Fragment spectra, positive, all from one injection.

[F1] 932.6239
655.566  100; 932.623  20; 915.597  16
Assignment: Likely formula C49H87O13P ([M+NH4]+, ion C49H91NO13P+). Class: Glycerophospholipids. Estimated probability 1.00. It comes off at 383 s.
Fragment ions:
932.623 = precursor
915.597 = C49H88O13P+ loss of NH3
655.566 = C43H75O4+

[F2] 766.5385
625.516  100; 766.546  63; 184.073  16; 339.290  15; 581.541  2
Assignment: Formula only (level 4): ion C43H77NO8P+; adduct uncertain. It comes off at 384 s.
Fragment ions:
766.546 = precursor
339.290 = C21H39O3+
184.073 = C5H15NO4P+

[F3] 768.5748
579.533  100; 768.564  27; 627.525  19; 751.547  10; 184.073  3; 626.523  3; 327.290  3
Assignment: Fragments are those of a phosphatidylglycerol (or its isomer BMP). Mass fits PG 34:0, C40H79O10P, as [M+NH4]+. It comes off at 385 s.
Fragment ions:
751.547 = C40H80O10P+ loss of NH3
579.533 = C37H71O4+ loss of C3H12NO6P

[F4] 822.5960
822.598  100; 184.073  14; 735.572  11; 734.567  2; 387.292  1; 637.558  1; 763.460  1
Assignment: The ion is C47H85NO8P+. Class: Glycerophospholipids. Estimated probability 0.91. It comes off at 385 s.
Fragment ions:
822.598 = precursor
637.558 = C43H73O3+ loss of C4H12NO5P
184.073 = C5H15NO4P+

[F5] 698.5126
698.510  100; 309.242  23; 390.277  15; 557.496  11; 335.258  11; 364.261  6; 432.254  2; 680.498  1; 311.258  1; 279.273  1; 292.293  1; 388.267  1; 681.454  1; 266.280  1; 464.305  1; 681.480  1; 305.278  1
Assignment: Likely formula C39H72NO7P ([M+H]+, ion C39H73NO7P+). Estimated probability 0.95. It comes off at 386 s.
Fragment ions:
698.510 = precursor
680.498 = C39H71NO6P+ loss of H2O
557.496 = C37H65O3+ loss of C2H8NO4P
432.254 = C21H39NO6P+
390.277 = C20H41NO4P+
364.261 = C18H39NO4P+
335.258 = C21H35O3+
311.258 = C19H35O3+
309.242 = C19H33O3+

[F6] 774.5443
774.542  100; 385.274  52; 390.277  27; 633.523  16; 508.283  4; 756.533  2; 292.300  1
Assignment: Likely formula C45H76NO7P ([M+H]+, ion C45H77NO7P+). Class: Glycerophospholipids. Estimated probability 1.00. It comes off at 397 s.
Fragment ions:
774.542 = precursor
508.283 = C27H43NO6P+
390.277 = C20H41NO4P+
385.274 = C25H37O3+

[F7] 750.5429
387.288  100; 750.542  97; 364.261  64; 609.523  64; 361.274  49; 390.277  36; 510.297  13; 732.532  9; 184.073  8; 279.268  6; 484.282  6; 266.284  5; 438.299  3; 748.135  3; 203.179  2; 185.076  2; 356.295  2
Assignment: The ion is C43H77NO7P+. Class: Glycerophospholipids. Estimated probability 1.00. It comes off at 399 s.
Fragment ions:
750.542 = precursor
732.532 = C43H75NO6P+ loss of H2O
609.523 = C41H69O3+ loss of C2H8NO4P
510.297 = C27H45NO6P+
484.282 = C25H43NO6P+
390.277 = C20H41NO4P+
387.288 = C25H39O3+
364.261 = C18H39NO4P+
361.274 = C23H37O3+
279.268 = C19H35O+
266.284 = C18H36N+
184.073 = C5H15NO4P+

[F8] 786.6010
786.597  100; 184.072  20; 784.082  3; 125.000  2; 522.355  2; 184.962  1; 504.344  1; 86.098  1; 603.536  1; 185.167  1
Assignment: Level 3: PC 36:2 | C44H84NO8P | [M+H]+. It comes off at 400 s.
Fragment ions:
786.597 = precursor
522.355 = C26H53NO7P+
504.344 = C26H51NO6P+
184.072 = C5H15NO4P+
125.000 = C2H6O4P+

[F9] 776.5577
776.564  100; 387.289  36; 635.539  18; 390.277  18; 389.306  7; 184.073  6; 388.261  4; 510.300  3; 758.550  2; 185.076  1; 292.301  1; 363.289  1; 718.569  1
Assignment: The ion is C45H79NO7P+. Class: Glycerophospholipids. Estimated probability 0.99. It comes off at 402 s.
Fragment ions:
776.564 = precursor
758.550 = C45H77NO6P+ loss of H2O
635.539 = C43H71O3+ loss of C2H8NO4P
510.300 = C27H45NO6P+
389.306 = C25H41O3+
388.261 = C20H39NO4P+
387.289 = C25H39O3+
184.073 = C5H15NO4P+

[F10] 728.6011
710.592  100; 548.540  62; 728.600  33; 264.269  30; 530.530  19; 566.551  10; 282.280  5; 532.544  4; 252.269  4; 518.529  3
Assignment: Likely formula C42H81NO8 ([M+H]+, ion C42H82NO8+). Class: Sphingolipids. Estimated probability 0.99. It comes off at 404 s.
Fragment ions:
728.600 = precursor
710.592 = C42H80NO7+ loss of H2O
566.551 = C36H72NO3+ loss of C6H10O5
548.540 = C36H70NO2+ loss of C6H12O6
530.530 = C36H68NO+ loss of C6H14O7
282.280 = C18H36NO+
264.269 = C18H34N+

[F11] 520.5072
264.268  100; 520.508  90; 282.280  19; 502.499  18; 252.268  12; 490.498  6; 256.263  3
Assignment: The ion is C34H66NO2+. Estimated probability 1.00. It comes off at 406 s.
Fragment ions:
520.508 = precursor
502.499 = C34H64NO+ loss of H2O
490.498 = C33H64NO+ loss of CH2O
282.280 = C18H36NO+
264.268 = C18H34N+
252.268 = C17H34N+

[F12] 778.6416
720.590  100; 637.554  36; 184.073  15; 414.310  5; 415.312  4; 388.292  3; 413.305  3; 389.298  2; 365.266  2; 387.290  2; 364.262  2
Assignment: Unassigned. It comes off at 415 s.

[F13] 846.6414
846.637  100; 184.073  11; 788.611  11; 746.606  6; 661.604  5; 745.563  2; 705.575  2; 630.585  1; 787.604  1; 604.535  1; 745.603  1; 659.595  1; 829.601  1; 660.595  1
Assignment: Lipid: PC O-42:7 (C50H88NO7P, [M+H]+). It comes off at 416 s.
Fragment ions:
846.637 = precursor
788.611 = C48H85O6P+•
787.604 = C48H84O6P+ loss of C2H5NO
660.595 = C42H78NO4+ loss of C8H11O3P
659.595 = C43H79O4+ loss of C7H10NO3P
630.585 = C41H76NO3+
184.073 = C5H15NO4P+

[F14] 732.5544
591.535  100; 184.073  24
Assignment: The ion is C40H79NO8P+. Class: Glycerophospholipids. Estimated probability 0.98. It comes off at 417 s.
Fragment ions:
591.535 = C38H71O4+ loss of C2H8NO4P
184.073 = C5H15NO4P+

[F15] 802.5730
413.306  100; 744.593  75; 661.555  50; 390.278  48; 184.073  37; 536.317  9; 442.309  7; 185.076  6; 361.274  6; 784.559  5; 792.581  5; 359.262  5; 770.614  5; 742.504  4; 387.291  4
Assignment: The ion is C47H81NO7P+. Class: Glycerophospholipids. Estimated probability 0.98. It comes off at 420 s.
Fragment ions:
661.555 = C45H73O3+ loss of C2H8NO4P
442.309 = C24H45NO4P+
413.306 = C27H41O3+
361.274 = C23H37O3+
184.073 = C5H15NO4P+

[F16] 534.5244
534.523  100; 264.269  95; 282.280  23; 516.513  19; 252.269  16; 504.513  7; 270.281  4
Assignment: The ion is C35H68NO2+. Class: Sphingolipids. Estimated probability 1.00. It comes off at 424 s.
Fragment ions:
534.523 = precursor
516.513 = C35H66NO+ loss of H2O
504.513 = C34H66NO+ loss of CH2O
282.280 = C18H36NO+
264.269 = C18H34N+
252.269 = C17H34N+

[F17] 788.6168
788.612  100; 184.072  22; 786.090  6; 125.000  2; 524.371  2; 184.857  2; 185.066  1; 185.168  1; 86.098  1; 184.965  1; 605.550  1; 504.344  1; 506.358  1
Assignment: Fragments are those of a phosphatidylcholine. Mass fits PC 36:1, C44H86NO8P, as [M+H]+. It comes off at 428 s.
Fragment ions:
788.612 = precursor
524.371 = C26H55NO7P+
184.072 = C5H15NO4P+
125.000 = C2H6O4P+

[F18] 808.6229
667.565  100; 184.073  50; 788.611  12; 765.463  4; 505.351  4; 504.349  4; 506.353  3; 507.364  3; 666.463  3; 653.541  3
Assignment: Formula only (level 4): ion C47H87NO7P+; adduct uncertain. It comes off at 428 s.
Fragment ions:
184.073 = C5H15NO4P+

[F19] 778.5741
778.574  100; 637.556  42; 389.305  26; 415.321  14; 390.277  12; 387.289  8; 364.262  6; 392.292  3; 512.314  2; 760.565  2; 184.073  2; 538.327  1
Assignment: Likely formula C45H80NO7P ([M+H]+, ion C45H81NO7P+). Class: Glycerophospholipids. Estimated probability 0.97. It comes off at 430 s.
Fragment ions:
778.574 = precursor
760.565 = C45H79NO6P+ loss of H2O
637.556 = C43H73O3+ loss of C2H8NO4P
512.314 = C27H47NO6P+
415.321 = C27H43O3+
392.292 = C20H43NO4P+
389.305 = C25H41O3+
387.289 = C25H39O3+

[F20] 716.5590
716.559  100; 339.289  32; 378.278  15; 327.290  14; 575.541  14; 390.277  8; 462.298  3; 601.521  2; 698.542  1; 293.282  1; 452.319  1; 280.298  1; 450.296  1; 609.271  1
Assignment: Likely formula C40H78NO7P ([M+H]+, ion C40H79NO7P+). Class: Glycerophospholipids. Estimated probability 0.95. It comes off at 432 s.
Fragment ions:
716.559 = precursor
601.521 = C39H69O4+ loss of CH10NO3P
575.541 = C38H71O3+ loss of C2H8NO4P
462.298 = C23H45NO6P+
339.289 = C21H39O3+
327.290 = C20H39O3+

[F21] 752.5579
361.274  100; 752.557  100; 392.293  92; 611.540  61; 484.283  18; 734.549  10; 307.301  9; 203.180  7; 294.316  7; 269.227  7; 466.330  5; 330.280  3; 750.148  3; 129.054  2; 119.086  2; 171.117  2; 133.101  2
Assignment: Lipid PE O-38:5 (C43H78NO7P, [M+H]+); chains and positions are not fixed. Estimated probability 0.99. It comes off at 432 s.
Fragment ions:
752.557 = precursor
734.549 = C43H77NO6P+ loss of H2O
611.540 = C41H71O3+ loss of C2H8NO4P
484.283 = C25H43NO6P+
466.330 = C23H49NO6P+
361.274 = C23H37O3+
307.301 = C21H39O+
294.316 = C20H40N+
269.227 = C20H29+
203.180 = C15H23+

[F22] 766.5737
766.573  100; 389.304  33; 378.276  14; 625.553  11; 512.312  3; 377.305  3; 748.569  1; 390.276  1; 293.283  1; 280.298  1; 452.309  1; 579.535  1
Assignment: The ion is C44H81NO7P+. Class: Glycerophospholipids. Estimated probability 0.99. It comes off at 436 s.
Fragment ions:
766.573 = precursor
748.569 = C44H79NO6P+ loss of H2O
625.553 = C42H73O3+ loss of C2H8NO4P
512.312 = C27H47NO6P+
389.304 = C25H41O3+
378.276 = C19H41NO4P+
377.305 = C24H41O3+

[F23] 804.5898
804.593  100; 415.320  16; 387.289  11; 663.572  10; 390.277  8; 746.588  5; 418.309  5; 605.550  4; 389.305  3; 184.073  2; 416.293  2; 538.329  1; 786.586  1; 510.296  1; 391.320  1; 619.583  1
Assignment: The ion is C47H83NO7P+. Estimated probability 0.97. It comes off at 436 s.
Fragment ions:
804.593 = precursor
746.588 = C45H81NO5P+ loss of C2H2O2
663.572 = C45H75O3+ loss of C2H8NO4P
605.550 = C39H73O4+ loss of C8H10NO3P
538.329 = C29H49NO6P+
510.296 = C27H45NO6P+
415.320 = C27H43O3+
391.320 = C25H43O3+
390.277 = C20H41NO4P+
389.305 = C25H41O3+
387.289 = C25H39O3+
184.073 = C5H15NO4P+

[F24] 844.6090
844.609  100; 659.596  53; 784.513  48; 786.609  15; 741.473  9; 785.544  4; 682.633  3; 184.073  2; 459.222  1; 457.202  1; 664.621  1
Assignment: PS 40:2, C46H86NO10P, [M+H]+; phosphatidylserine by its class-specific fragments. It comes off at 438 s.
Fragment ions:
844.609 = precursor
682.633 = C42H84NO5+ loss of C4H3O5P
659.596 = C43H79O4+ loss of C3H8NO6P

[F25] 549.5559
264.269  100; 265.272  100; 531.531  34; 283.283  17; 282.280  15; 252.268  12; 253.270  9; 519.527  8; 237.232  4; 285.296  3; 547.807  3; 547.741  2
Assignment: Unassigned. It comes off at 445 s.

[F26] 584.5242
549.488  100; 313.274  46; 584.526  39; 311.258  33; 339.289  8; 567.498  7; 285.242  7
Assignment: Lipid: DG 16:0_16:1 (C35H66O5, [M+NH4]+). It comes off at 445 s.
Fragment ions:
584.526 = precursor
567.498 = C35H67O5+ loss of NH3
549.488 = C35H65O4+ loss of H2O + NH3
339.289 = C21H39O3+
313.274 = C19H37O3+
311.258 = C19H35O3+
285.242 = C17H33O3+

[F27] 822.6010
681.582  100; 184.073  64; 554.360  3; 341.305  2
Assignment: The ion is C47H85NO8P+. Class: Glycerophospholipids. Estimated probability 0.97. It comes off at 446 s.
Fragment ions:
681.582 = C45H77O4+ loss of C2H8NO4P
184.073 = C5H15NO4P+

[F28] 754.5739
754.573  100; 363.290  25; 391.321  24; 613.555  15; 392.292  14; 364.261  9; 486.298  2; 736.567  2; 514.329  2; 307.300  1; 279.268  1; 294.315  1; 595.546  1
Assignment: Likely formula C43H80NO7P ([M+H]+, ion C43H81NO7P+). Class: Glycerophospholipids. Estimated probability 0.99. It comes off at 448 s.
Fragment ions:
754.573 = precursor
736.567 = C43H79NO6P+ loss of H2O
613.555 = C41H73O3+ loss of C2H8NO4P
514.329 = C27H49NO6P+
486.298 = C25H45NO6P+
392.292 = C20H43NO4P+
391.321 = C25H43O3+
364.261 = C18H39NO4P+
363.290 = C23H39O3+

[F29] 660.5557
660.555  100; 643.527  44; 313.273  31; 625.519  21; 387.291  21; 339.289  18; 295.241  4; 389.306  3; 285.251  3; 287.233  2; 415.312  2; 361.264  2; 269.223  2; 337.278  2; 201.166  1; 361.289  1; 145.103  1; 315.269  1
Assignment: DG 38:5, C41H70O5, [M+NH4]+; diacylglycerol by its class-specific fragments. It comes off at 451 s.
Fragment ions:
660.555 = precursor
643.527 = C41H71O5+ loss of NH3
625.519 = C41H69O4+ loss of H2O + NH3
389.306 = C25H41O3+
387.291 = C25H39O3+
339.289 = C21H39O3+
313.273 = C19H37O3+
295.241 = C22H31+

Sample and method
Source: Homo sapiens
Study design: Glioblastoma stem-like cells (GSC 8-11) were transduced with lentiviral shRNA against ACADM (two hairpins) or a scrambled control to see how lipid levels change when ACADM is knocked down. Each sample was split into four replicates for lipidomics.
Material: cultured cells
Strain: GSC 8-11
Genotype: ACADM knockdown (shACADM6)
Title: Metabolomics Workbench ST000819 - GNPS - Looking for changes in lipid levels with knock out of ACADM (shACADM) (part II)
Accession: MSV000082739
